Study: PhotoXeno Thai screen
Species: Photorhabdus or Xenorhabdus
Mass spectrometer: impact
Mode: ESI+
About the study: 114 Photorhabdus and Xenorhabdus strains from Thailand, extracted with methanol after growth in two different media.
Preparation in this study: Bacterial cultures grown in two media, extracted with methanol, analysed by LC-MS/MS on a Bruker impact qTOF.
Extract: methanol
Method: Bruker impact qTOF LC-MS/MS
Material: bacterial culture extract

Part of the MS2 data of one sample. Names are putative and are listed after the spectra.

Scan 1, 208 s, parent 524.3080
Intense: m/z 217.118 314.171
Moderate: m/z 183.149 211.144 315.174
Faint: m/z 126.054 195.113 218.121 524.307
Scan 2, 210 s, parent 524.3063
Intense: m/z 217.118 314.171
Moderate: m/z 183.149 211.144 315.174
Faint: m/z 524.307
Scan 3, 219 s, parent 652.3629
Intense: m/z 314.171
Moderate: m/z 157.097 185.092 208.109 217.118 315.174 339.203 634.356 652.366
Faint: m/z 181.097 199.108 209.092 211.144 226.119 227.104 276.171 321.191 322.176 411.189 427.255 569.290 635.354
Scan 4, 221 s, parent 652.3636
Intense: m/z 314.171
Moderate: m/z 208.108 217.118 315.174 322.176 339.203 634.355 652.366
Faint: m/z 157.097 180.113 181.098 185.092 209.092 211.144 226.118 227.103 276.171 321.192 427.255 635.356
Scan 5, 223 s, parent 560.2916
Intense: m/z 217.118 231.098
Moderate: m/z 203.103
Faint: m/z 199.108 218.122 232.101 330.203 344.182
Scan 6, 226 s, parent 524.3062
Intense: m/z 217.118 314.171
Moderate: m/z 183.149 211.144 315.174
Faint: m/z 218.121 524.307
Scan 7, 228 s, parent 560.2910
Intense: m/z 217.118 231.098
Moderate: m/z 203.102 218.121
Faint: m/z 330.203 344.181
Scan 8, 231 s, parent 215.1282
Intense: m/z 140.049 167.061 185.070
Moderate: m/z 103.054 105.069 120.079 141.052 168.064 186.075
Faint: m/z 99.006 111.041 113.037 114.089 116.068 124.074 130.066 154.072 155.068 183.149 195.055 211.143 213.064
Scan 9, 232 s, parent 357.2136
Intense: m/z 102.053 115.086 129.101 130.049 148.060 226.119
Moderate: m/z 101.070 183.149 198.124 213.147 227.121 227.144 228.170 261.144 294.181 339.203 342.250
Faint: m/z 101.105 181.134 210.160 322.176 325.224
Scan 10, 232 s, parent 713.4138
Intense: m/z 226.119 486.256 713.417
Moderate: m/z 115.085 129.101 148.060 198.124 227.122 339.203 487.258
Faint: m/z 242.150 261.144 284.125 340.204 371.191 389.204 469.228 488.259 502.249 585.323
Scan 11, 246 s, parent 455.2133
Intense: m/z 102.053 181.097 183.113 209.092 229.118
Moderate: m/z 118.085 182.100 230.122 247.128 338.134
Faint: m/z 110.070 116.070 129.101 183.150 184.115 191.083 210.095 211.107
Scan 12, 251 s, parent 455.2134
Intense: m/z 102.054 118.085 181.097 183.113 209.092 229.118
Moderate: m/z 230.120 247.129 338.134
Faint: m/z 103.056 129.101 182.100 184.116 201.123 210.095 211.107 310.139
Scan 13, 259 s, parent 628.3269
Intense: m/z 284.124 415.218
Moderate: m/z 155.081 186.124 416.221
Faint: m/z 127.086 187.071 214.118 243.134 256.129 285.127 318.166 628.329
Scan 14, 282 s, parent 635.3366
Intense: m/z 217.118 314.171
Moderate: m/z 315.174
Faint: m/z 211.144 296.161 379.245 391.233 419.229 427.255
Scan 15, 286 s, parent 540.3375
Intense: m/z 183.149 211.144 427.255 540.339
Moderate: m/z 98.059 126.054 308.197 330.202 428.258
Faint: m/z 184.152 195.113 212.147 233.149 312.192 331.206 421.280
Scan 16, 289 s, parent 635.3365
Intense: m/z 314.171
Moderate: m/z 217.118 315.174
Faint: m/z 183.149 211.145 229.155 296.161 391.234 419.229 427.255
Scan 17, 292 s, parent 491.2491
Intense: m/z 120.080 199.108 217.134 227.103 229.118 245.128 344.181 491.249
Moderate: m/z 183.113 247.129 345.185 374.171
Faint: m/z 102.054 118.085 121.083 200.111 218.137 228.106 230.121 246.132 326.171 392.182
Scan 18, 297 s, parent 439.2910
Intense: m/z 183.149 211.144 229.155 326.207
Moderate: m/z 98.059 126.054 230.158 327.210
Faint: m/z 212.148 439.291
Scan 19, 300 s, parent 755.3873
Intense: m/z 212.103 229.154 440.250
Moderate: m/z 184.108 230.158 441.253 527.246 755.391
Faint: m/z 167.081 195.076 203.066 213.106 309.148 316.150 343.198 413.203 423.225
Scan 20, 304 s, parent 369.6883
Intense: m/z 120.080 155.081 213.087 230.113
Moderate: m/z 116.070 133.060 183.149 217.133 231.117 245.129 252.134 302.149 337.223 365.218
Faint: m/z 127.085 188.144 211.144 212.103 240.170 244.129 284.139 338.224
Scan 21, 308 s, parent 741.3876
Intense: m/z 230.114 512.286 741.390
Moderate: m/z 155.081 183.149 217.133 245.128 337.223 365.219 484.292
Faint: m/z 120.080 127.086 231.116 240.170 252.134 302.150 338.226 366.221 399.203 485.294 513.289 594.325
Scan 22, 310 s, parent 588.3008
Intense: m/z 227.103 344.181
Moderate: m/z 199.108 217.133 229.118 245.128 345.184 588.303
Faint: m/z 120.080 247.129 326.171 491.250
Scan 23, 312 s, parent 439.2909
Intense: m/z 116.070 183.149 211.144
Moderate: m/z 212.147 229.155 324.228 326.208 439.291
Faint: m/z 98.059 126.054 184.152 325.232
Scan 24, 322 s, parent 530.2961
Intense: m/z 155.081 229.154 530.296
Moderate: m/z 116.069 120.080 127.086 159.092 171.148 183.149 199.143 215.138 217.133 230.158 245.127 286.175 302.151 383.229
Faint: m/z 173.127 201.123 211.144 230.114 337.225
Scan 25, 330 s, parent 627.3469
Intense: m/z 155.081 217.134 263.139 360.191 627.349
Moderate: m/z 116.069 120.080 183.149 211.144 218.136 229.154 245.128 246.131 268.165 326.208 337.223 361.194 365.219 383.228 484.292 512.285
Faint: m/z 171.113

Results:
1 (524.3080): Likely formula C25H41N5O7 ([M+H]+, ion C25H42N5O7+). Likely class: Polypeptides.
Chance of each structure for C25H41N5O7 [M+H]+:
  CCC(C)C(NC(=O)C1CCCN1)C(=O)N1CCCC1C(=O)N1CCCC1C(=O)NC(C(=O)O)C(C)O (in silico): 0.16
  CC(C)CC(NC(=O)C1CCCN1)C(=O)N1CCCC1C(=O)N1CCCC1C(=O)NC(C(=O)O)C(C)O (in silico): 0.08
  not listed: 0.76
Peaks:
  524.307 precursor
  217.118 C9H17N2O4+
  211.144 C11H19N2O2+
  195.113 C10H15N2O2+
  183.149 C10H19N2O+
  126.054 C6H8NO2+
2 (524.3063): Likely formula C25H41N5O7 ([M+H]+, ion C25H42N5O7+). Likely class: Polypeptides.
Chance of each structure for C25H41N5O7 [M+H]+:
  CCC(C)C(NC(=O)C1CCCN1)C(=O)N1CCCC1C(=O)N1CCCC1C(=O)NC(C(=O)O)C(C)O (in silico): 0.16
  CC(C)CC(NC(=O)C1CCCN1)C(=O)N1CCCC1C(=O)N1CCCC1C(=O)NC(C(=O)O)C(C)O (in silico): 0.08
  not listed: 0.76
Peaks:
  524.307 precursor
  217.118 C9H17N2O4+
  211.144 C11H19N2O2+
  183.149 C10H19N2O+
3 (652.3629): Likely formula C30H49N7O9 ([M+H]+, ion C30H50N7O9+). Likely class: Polypeptides.
Peaks:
  652.366 precursor
  634.356 C30H48N7O8+
  411.189 C18H27N4O7+
  209.092 C10H13N2O3+
  199.108 C9H15N2O3+
  185.092 C8H13N2O3+
  181.097 C9H13N2O2+
  157.097 C7H13N2O2+
4 (652.3636): Likely formula C30H49N7O9 ([M+H]+, ion C30H50N7O9+). Likely class: Polypeptides.
Chance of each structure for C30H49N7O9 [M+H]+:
  CC(C)CC(NC(=O)C1CCCN1C(=O)C(N)CCC(N)=O)C(=O)N1CCCC1C(=O)N1CCCC1C(=O)NC(C(=O)O)C(C)O (in silico): 0.16
  not listed: 0.84
Peaks:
  652.366 precursor
  634.355 C30H48N7O8+
  226.118 C10H16N3O3+
  211.144 C11H19N2O2+
  208.108 C10H14N3O2+
  185.092 C8H13N2O3+
  181.098 C9H13N2O2+
  180.113 C9H14N3O+
  157.097 C7H13N2O2+
5 (560.2916): Likely formula C24H41N5O10 ([M+H]+, ion C24H42N5O10+). Likely class: Polypeptides.
Chance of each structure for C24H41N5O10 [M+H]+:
  CCC(C)C(NC(=O)C(CCC(=O)O)NC(=O)C(N)C(C)O)C(=O)N1CCCC1C(=O)NC(C(=O)O)C(C)O (in silico): 0.12
  CC(C)CC(NC(=O)C(CCC(=O)O)NC(=O)C(N)C(C)O)C(=O)N1CCCC1C(=O)NC(C(=O)O)C(C)O (in silico): 0.07
  not listed: 0.81
Peaks:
  344.182 C15H26N3O6+
  217.118 C9H17N2O4+
  203.103 C8H15N2O4+
  199.108 C9H15N2O3+
6 (524.3062): Likely formula C25H41N5O7 ([M+H]+, ion C25H42N5O7+). Likely class: Polypeptides.
Chance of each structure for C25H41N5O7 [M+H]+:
  CCC(C)C(NC(=O)C1CCCN1)C(=O)N1CCCC1C(=O)N1CCCC1C(=O)NC(C(=O)O)C(C)O (in silico): 0.16
  CC(C)CC(NC(=O)C1CCCN1)C(=O)N1CCCC1C(=O)N1CCCC1C(=O)NC(C(=O)O)C(C)O (in silico): 0.08
  not listed: 0.76
Peaks:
  524.307 precursor
  217.118 C9H17N2O4+
  211.144 C11H19N2O2+
  183.149 C10H19N2O+
7 (560.2910): Likely formula C24H41N5O10 ([M+H]+, ion C24H42N5O10+). Likely class: Polypeptides.
Chance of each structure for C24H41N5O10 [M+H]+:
  CCC(C)C(NC(=O)C(CCC(=O)O)NC(=O)C(N)C(C)O)C(=O)N1CCCC1C(=O)NC(C(=O)O)C(C)O (in silico): 0.12
  CC(C)CC(NC(=O)C(CCC(=O)O)NC(=O)C(N)C(C)O)C(=O)N1CCCC1C(=O)NC(C(=O)O)C(C)O (in silico): 0.07
  not listed: 0.81
Peaks:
  344.181 C15H26N3O6+
  217.118 C9H17N2O4+
  203.102 C8H15N2O4+
8 (215.1282): No annotation.
9 (357.2136): Likely formula C16H28N4O5 ([M+H]+, ion C16H29N4O5+).
Chance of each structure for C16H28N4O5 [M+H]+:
  Pro-Gln-Ile, CCC(C)C(NC(=O)C(CCC(N)=O)NC(=O)C1CCCN1)C(=O)O: 0.17
  not listed: 0.83
Peaks:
  339.203 C16H27N4O4+
  322.176 C16H24N3O4+
  294.181 C15H24N3O3+
  261.144 C11H21N2O5+
  228.170 C11H22N3O2+
  213.147 C12H21O3+
  210.160 C11H20N3O+
  198.124 C9H16N3O2+
  183.149 C10H19N2O+
  181.134 C10H17N2O+
  148.060 C5H10NO4+
  130.049 C5H8NO3+
  129.101 C6H13N2O+
  115.086 C5H11N2O+
  102.053 C4H8NO2+
  101.105 C5H13N2+
  101.070 C4H9N2O+
10 (713.4138): Likely formula C32H56N8O10 ([M+H]+, ion C32H57N8O10+). Likely class: Carboxylic acids and derivatives.
Chance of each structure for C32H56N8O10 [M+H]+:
  CC(C)CC(NC(=O)C(CCC(N)=O)NC(=O)C1CCCN1C(=O)C(NC(=O)C(N)CCCCN)C(C)C)C(=O)NC(CCC(=O)O)C(=O)O (in silico): 0.08
  CCC(C)C(NC(=O)C(CCC(N)=O)NC(=O)C1CCCN1C(=O)C(NC(=O)C(N)CCCCN)C(C)C)C(=O)NC(CCC(=O)O)C(=O)O (in silico): 0.03
  not listed: 0.89
Peaks:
  713.417 precursor
  502.249 C21H36N5O9+
  486.256 C21H36N5O8+
  129.101 C6H13N2O+
  115.085 C5H11N2O+
11 (455.2133): The ion is C20H31N4O8+.
Peaks:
  338.134 C15H20N3O6+
  229.118 C10H17N2O4+
  211.107 C10H15N2O3+
  209.092 C10H13N2O3+
  183.150 C10H19N2O+
  183.113 C9H15N2O2+
  181.097 C9H13N2O2+
  129.101 C6H13N2O+
  118.085 C5H12NO2+
  116.070 C5H10NO2+
  110.070 C5H8N3+
  102.053 C4H8NO2+
12 (455.2134): The ion is C20H31N4O8+.
Peaks:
  338.134 C15H20N3O6+
  229.118 C10H17N2O4+
  211.107 C10H15N2O3+
  209.092 C10H13N2O3+
  201.123 C9H17N2O3+
  183.113 C9H15N2O2+
  181.097 C9H13N2O2+
  129.101 C6H13N2O+
  118.085 C5H12NO2+
  102.054 C4H8NO2+
13 (628.3269): Likely formula C27H45N7O10 ([M+H]+, ion C27H46N7O10+).
Chance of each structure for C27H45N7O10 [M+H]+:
  CCC(C)C(NC(=O)C(CCC(=O)O)NC(=O)CNC(=O)C1CCCN1C(=O)C(NC(=O)C(N)CC(N)=O)C(C)C)C(=O)O (in silico): 0.08
  CC(C)CC(NC(=O)C(CCC(=O)O)NC(=O)CNC(=O)C1CCCN1C(=O)C(NC(=O)C(N)CC(N)=O)C(C)C)C(=O)O (in silico): 0.03
  not listed: 0.89
Peaks:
  628.329 precursor
  214.118 C9H16N3O3+
  186.124 C8H16N3O2+
  155.081 C7H11N2O2+
  127.086 C6H11N2O+
14 (635.3366): Likely formula C30H46N6O9 ([M+H]+, ion C30H47N6O9+). Likely class: Polypeptides.
Chance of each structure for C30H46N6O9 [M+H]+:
  CC(C)CC(NC(=O)C1CCCN1C(=O)C1CCC(=O)N1)C(=O)N1CCCC1C(=O)N1CCCC1C(=O)NC(C(=O)O)C(C)O (in silico): 0.13
  CCC(C)C(NC(=O)C1CCCN1C(=O)C1CCC(=O)N1)C(=O)N1CCCC1C(=O)N1CCCC1C(=O)NC(C(=O)O)C(C)O (in silico): 0.03
  not listed: 0.84
Peaks:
  211.144 C11H19N2O2+
15 (540.3375): Likely formula C26H45N5O7 ([M+H]+, ion C26H46N5O7+). Likely class: Polypeptides.
Chance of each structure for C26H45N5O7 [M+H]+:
  CCC(C)C(N)C(=O)N1CCCC1C(=O)N1CCCC1C(=O)NC(CC(C)C)C(=O)NC(C(=O)O)C(C)O: 0.46
  CCC(C)C(N)C(=O)N1CCCC1C(=O)N1CCCC1C(=O)NC(C(=O)NC(C(=O)O)C(C)O)C(C)CC (in silico): 0.04
  CC(C)CC(N)C(=O)N1CCCC1C(=O)N1CCCC1C(=O)NC(CC(C)C)C(=O)NC(C(=O)O)C(C)O (in silico): 0.03
  not listed: 0.47
Peaks:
  540.339 precursor
  421.280 C22H37N4O4+
  312.192 C15H26N3O4+
  308.197 C16H26N3O3+
  211.144 C11H19N2O2+
  195.113 C10H15N2O2+
  183.149 C10H19N2O+
  126.054 C6H8NO2+
  98.059 C5H8NO+
16 (635.3365): Likely formula C30H46N6O9 ([M+H]+, ion C30H47N6O9+). Likely class: Polypeptides.
Chance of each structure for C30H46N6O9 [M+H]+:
  CC(C)CC(NC(=O)C1CCCN1C(=O)C1CCC(=O)N1)C(=O)N1CCCC1C(=O)N1CCCC1C(=O)NC(C(=O)O)C(C)O (in silico): 0.13
  CCC(C)C(NC(=O)C1CCCN1C(=O)C1CCC(=O)N1)C(=O)N1CCCC1C(=O)N1CCCC1C(=O)NC(C(=O)O)C(C)O (in silico): 0.03
  not listed: 0.84
Peaks:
  183.149 C10H19N2O+
17 (491.2491): Likely formula C24H34N4O7 ([M+H]+, ion C24H35N4O7+). Likely class: Polypeptides.
Chance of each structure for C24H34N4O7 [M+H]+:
  CC(C)C(NC(=O)C(CCC(=O)O)NC(=O)C1CCCN1C(=O)C(N)Cc1ccccc1)C(=O)O (in silico): 0.23
  not listed: 0.77
Peaks:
  491.249 precursor
  392.182 C19H26N3O6+
  374.171 C19H24N3O5+
  229.118 C10H17N2O4+
  217.134 C13H17N2O+
  199.108 C9H15N2O3+
  183.113 C9H15N2O2+
  118.085 C5H12NO2+
  102.054 C4H8NO2+
18 (439.2910): Likely formula C22H38N4O5 ([M+H]+, ion C22H39N4O5+). Likely class: Polypeptides.
Chance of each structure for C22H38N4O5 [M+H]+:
  CC(C)CC(N)C(=O)N1CCCC1C(=O)N1CCCC1C(=O)NC(CC(C)C)C(=O)O: 0.09
  CCC(C)C(N)C(=O)N1CCCC1C(=O)N1CCCC1C(=O)NC(CC(C)C)C(=O)O (in silico): 0.07
  CCC(C)C(NC(=O)C1CCCN1C(=O)C1CCCN1C(=O)C(N)CC(C)C)C(=O)O (in silico): 0.04
  CCC(C)C(N)C(=O)N1CCCC1C(=O)N1CCCC1C(=O)NC(C(=O)O)C(C)CC (in silico): 0.04
  not listed: 0.76
Peaks:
  439.291 precursor
  229.155 C11H21N2O3+
  211.144 C11H19N2O2+
  183.149 C10H19N2O+
  126.054 C6H8NO2+
  98.059 C5H8NO+
19 (755.3873): Likely formula C33H54N8O12 ([M+H]+, ion C33H55N8O12+).
Peaks:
  755.391 precursor
  229.154 C11H21N2O3+
  212.103 C9H14N3O3+
  195.076 C9H11N2O3+
  184.108 C8H14N3O2+
  167.081 C8H11N2O2+
20 (369.6883): Unassigned.
21 (741.3876): Likely formula C36H52N8O9 ([M+H]+, ion C36H53N8O9+).
Chance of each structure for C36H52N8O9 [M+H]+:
  CCC(C)C(NC(=O)C1CCCN1C(=O)CNC(=O)C1CCCN1C(=O)C(N)Cc1ccccc1)C(=O)N1CCCC1C(=O)NC(CC(N)=O)C(=O)O: 0.48
  not listed: 0.52
Peaks:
  741.390 precursor
  217.133 C13H17N2O+
  183.149 C10H19N2O+
  155.081 C7H11N2O2+
  127.086 C6H11N2O+
22 (588.3008): Likely formula C29H41N5O8 ([M+H]+, ion C29H42N5O8+). Likely class: Polypeptides.
Chance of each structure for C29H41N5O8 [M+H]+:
  CC(C)C(NC(=O)C(CCC(=O)O)NC(=O)C1CCCN1C(=O)C(Cc1ccccc1)NC(=O)C1CCCN1)C(=O)O (in silico): 0.18
  CC(C)C(NC(=O)C(CCC(=O)O)NC(=O)C1CCCN1C(=O)C1CCCN1C(=O)C(N)Cc1ccccc1)C(=O)O (in silico): 0.03
  not listed: 0.79
Peaks:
  588.303 precursor
  491.250 C24H35N4O7+
  245.128 C14H17N2O2+
  229.118 C10H17N2O4+
  217.133 C13H17N2O+
  199.108 C9H15N2O3+
23 (439.2909): Likely formula C22H38N4O5 ([M+H]+, ion C22H39N4O5+). Likely class: Polypeptides.
Chance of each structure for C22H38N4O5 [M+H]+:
  CC(C)CC(N)C(=O)N1CCCC1C(=O)NC(CC(C)C)C(=O)N1CCCC1C(=O)O (in silico): 0.07
  CCC(C)C(N)C(=O)N1CCCC1C(=O)NC(CC(C)C)C(=O)N1CCCC1C(=O)O (in silico): 0.04
  CCC(C)C(NC(=O)C1CCCN1C(=O)C(N)CC(C)C)C(=O)N1CCCC1C(=O)O (in silico): 0.03
  not listed: 0.86
Peaks:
  439.291 precursor
  324.228 C17H30N3O3+
  229.155 C11H21N2O3+
  211.144 C11H19N2O2+
  183.149 C10H19N2O+
  126.054 C6H8NO2+
  116.070 C5H10NO2+
  98.059 C5H8NO+
24 (530.2961): Likely formula C27H39N5O6 ([M+H]+, ion C27H40N5O6+). Likely class: Polypeptides.
Chance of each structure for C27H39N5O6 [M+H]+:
  CCC(C)C(NC(=O)C1CCCN1C(=O)CNC(=O)C1CCCN1C(=O)C(N)Cc1ccccc1)C(=O)O: 0.30
  CC(C)CC(NC(=O)C1CCCN1C(=O)CNC(=O)C1CCCN1C(=O)C(N)Cc1ccccc1)C(=O)O (in silico): 0.07
  not listed: 0.63
Peaks:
  530.296 precursor
  302.151 C16H20N3O3+
  245.127 C14H17N2O2+
  229.154 C11H21N2O3+
  217.133 C13H17N2O+
  215.138 C10H19N2O3+
  211.144 C11H19N2O2+
  201.123 C9H17N2O3+
  199.143 C10H19N2O2+
  183.149 C10H19N2O+
  173.127 C8H17N2O2+
  171.148 C9H19N2O+
  159.092 C10H11N2+
  155.081 C7H11N2O2+
  127.086 C6H11N2O+
  116.069 C5H10NO2+
25 (627.3469): Likely formula C32H46N6O7 ([M+H]+, ion C32H47N6O7+). Likely class: Polypeptides.
Peaks:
  627.349 precursor
  512.285 C27H38N5O5+
  245.128 C14H17N2O2+
  229.154 C11H21N2O3+
  217.134 C13H17N2O+
  211.144 C11H19N2O2+
  183.149 C10H19N2O+
  171.113 C8H15N2O2+
  155.081 C7H11N2O2+
  116.069 C5H10NO2+
